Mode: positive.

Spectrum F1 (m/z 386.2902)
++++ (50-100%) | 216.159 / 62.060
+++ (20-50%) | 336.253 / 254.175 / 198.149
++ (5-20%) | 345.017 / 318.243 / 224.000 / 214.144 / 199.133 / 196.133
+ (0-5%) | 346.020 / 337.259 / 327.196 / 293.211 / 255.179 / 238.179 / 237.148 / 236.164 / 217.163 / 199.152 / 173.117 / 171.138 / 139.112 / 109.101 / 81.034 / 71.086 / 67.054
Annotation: Likely formula C21H39NO5 ([M+H]+, ion C21H40NO5+). Retention time: 4.9 min.

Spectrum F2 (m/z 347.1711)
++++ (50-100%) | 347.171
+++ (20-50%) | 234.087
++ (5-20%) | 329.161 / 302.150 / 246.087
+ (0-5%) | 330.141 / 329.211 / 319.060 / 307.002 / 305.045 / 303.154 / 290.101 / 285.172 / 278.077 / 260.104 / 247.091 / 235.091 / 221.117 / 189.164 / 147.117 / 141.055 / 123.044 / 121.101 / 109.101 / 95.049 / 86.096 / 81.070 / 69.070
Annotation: Fragments: 302.150 C16H20N3O3+, 234.087 C11H12N3O3+. Formula C17H22N4O4 ([M+H]+), rings plus double bonds: 9. No structure assigned. Retention time: 4.9 min.

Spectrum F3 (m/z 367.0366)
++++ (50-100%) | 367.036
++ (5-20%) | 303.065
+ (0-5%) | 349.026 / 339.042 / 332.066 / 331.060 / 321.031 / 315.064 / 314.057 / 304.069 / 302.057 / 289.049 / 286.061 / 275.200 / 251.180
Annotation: Main product ions: 339.042 C19H12ClO4+, 331.060 C20H11O5+, 303.065 C19H11O4+. Composition C20H12ClO5+; not identified further. Retention time: 5.0 min.

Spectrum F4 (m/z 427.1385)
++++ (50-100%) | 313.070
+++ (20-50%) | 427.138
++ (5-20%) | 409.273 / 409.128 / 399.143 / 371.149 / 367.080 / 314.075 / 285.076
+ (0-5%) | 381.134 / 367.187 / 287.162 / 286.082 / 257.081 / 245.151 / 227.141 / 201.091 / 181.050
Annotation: Likely formula C23H22O8 ([M+H]+, ion C23H23O8+). Retention time: 5.0 min.

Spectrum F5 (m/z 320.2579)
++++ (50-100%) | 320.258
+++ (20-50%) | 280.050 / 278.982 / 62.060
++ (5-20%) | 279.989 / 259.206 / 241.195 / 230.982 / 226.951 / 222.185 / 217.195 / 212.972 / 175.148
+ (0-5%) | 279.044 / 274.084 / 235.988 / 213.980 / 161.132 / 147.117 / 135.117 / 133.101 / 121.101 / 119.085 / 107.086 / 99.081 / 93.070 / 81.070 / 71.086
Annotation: N-acylethanolamine; NAE 18:4; C20H33NO2; [M+H]+. Double-bond position and branching are not determined. Retention time: 5.1 min.

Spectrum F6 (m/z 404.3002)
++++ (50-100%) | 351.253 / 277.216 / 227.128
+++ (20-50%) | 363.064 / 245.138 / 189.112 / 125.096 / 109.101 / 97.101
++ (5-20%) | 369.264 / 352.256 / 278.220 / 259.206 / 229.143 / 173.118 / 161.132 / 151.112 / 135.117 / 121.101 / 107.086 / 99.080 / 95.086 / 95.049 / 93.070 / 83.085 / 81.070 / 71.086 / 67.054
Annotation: Assigned ions: 351.253 C21H35O4+, 277.216 C18H29O2+, 189.112 C9H17O4+. Likely formula C21H38O6 ([M+NH4]+, ion C21H42NO6+). Retention time: 5.2 min.

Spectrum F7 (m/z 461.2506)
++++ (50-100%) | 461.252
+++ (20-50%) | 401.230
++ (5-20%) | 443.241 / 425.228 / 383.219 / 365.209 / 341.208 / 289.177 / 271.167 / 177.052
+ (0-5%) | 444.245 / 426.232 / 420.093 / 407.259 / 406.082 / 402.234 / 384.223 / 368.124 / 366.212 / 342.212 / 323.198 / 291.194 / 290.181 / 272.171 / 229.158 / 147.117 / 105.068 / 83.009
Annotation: Fragment formulas: 401.230 C22H34NaO5+, 383.219 C22H32NaO4+, 341.208 C20H30NaO3+, 289.177 C16H26NaO3+, 271.167 C16H24NaO2+, 177.052 C8H10NaO3+. Likely formula C24H38O7 ([M+Na]+, ion C24H38NaO7+). Likely class: Prenol lipids. Retention time: 5.2 min.

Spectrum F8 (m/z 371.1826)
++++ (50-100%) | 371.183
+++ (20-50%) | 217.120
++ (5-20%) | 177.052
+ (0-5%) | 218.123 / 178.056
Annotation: Likely formula C20H28O5 ([M+Na]+, ion C20H28NaO5+). Retention time: 5.4 min.

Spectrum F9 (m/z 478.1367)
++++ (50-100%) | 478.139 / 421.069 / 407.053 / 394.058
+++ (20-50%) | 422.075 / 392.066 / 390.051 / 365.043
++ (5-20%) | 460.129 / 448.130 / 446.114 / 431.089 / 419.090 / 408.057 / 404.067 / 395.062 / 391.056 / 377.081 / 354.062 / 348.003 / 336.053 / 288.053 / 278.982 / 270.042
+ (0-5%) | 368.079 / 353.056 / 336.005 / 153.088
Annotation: Level 4: C21H17FN9O4+. Retention time: 5.5 min.

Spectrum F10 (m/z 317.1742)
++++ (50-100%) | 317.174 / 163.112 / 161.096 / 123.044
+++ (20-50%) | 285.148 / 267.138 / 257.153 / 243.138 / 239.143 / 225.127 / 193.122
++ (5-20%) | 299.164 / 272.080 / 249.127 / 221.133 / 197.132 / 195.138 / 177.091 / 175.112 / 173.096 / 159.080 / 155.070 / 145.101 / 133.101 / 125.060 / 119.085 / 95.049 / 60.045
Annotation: Composition C19H25O4+; not identified further. Retention time: 5.5 min.

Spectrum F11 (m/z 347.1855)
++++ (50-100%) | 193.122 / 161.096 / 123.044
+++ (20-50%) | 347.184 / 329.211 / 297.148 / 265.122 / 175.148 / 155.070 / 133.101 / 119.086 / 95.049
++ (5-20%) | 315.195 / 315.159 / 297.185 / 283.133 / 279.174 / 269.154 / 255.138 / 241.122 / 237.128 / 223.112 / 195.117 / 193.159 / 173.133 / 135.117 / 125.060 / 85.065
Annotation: Composition C20H27O5+; not identified further. Retention time: 5.6 min.

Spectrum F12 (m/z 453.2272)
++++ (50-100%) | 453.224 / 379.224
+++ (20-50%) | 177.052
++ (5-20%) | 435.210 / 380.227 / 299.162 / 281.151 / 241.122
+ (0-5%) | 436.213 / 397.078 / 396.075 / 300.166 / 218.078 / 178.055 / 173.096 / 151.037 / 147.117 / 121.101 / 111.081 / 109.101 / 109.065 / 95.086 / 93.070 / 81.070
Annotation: Fragments: 379.224 C23H32NaO3+, 299.162 C17H24NaO3+, 281.151 C17H22NaO2+, 241.122 C16H17O2+, 177.052 C8H10NaO3+, 151.037 C6H8NaO3+. Likely formula C25H34O6 ([M+Na]+, ion C25H34NaO6+). Retention time: 5.7 min.

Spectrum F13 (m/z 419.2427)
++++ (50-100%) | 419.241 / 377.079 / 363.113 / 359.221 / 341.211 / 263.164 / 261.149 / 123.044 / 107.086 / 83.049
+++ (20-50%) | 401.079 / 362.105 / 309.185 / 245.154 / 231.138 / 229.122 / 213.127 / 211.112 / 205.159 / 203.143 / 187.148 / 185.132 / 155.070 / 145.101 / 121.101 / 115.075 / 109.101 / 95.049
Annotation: Composition C24H35O6+; not identified further. Retention time: 5.7 min.

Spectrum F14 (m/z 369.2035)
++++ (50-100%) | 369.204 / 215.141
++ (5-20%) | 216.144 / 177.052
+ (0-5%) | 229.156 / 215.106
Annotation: Peaks explained: 215.141 C13H20NaO+, 177.052 C8H10NaO3+. Likely formula C21H30O4 ([M+Na]+, ion C21H30NaO4+). Retention time: 5.7 min.

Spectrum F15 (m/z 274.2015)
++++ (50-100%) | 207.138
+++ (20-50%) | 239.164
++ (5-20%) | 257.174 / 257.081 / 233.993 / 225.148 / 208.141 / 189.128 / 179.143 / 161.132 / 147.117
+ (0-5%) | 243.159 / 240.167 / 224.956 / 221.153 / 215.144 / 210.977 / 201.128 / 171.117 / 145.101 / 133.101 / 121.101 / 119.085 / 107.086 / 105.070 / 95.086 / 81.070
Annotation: Peaks explained: 239.164 C14H23O3+, 207.138 C13H19O2+, 189.128 C13H17O+, 179.143 C12H19O+, 161.132 C12H17+, 147.117 C11H15+. Likely formula C14H24O4 ([M+NH4]+, ion C14H28NO4+). Retention time: 5.7 min.

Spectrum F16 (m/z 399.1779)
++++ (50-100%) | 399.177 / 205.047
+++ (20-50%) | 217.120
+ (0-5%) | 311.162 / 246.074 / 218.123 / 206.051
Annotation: Fragments: 217.120 C12H18NaO2+, 205.047 C9H10NaO4+. Likely formula C21H28O6 ([M+Na]+, ion C21H28NaO6+). Retention time: 5.8 min.

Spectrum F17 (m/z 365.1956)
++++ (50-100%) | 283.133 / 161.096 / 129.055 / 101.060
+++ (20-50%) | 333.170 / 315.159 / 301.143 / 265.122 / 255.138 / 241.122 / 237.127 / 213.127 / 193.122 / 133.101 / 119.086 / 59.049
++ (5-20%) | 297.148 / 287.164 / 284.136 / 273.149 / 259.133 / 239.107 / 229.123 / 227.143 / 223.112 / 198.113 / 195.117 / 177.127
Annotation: Composition C20H29O6+; not identified further. Retention time: 5.8 min.

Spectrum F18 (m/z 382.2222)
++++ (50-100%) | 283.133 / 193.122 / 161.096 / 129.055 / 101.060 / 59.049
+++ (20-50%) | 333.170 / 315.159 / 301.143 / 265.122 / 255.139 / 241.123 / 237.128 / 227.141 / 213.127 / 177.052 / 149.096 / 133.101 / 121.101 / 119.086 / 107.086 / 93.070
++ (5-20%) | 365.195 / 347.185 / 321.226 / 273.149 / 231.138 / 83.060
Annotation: Fragments: 283.133 C18H19O3+, 129.055 C6H9O3+. Likely formula C20H28O6 ([M+NH4]+, ion C20H32NO6+). Retention time: 5.8 min.
Candidates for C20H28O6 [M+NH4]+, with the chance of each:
  COC(=O)CC1(CC=C(C)CCC=C(C)C(=O)OC)CC(=O)CCC1=O, p=28%
  none of these, p=72%

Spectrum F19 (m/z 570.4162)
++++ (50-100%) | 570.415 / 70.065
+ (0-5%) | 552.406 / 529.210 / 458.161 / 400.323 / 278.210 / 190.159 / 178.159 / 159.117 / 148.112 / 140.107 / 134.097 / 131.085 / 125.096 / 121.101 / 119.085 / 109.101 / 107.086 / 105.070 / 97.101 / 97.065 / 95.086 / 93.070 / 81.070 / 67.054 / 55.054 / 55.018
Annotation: The ion is best explained as C35H56NO5+. Retention time: 5.9 min.

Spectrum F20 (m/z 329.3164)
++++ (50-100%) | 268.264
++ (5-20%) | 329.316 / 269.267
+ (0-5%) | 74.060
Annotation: Composition C19H41N2O2+; not identified further. Retention time: 5.9 min.
Candidates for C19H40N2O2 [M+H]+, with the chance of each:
  N,N-dimethyl-3-(tetradecanoylamino)propan-1-amine oxide, CCCCCCCCCCCCCC(=O)NCCC[N+](C)(C)[O-], p=27%
  6-(2-hydroxyethylamino)-N-undecylhexanamide, CCCCCCCCCCCNC(=O)CCCCCNCCO, p=4%
  none of these, p=69%

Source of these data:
MS platform: Q Exactive
Preparation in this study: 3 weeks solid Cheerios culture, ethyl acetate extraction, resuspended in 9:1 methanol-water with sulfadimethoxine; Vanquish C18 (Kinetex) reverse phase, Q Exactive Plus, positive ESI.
Extract: ethyl acetate
Material: altertoxin II
Method: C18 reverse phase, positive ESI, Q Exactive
Run type: standard
Project: Chemical and Genetic Fungal Diversity
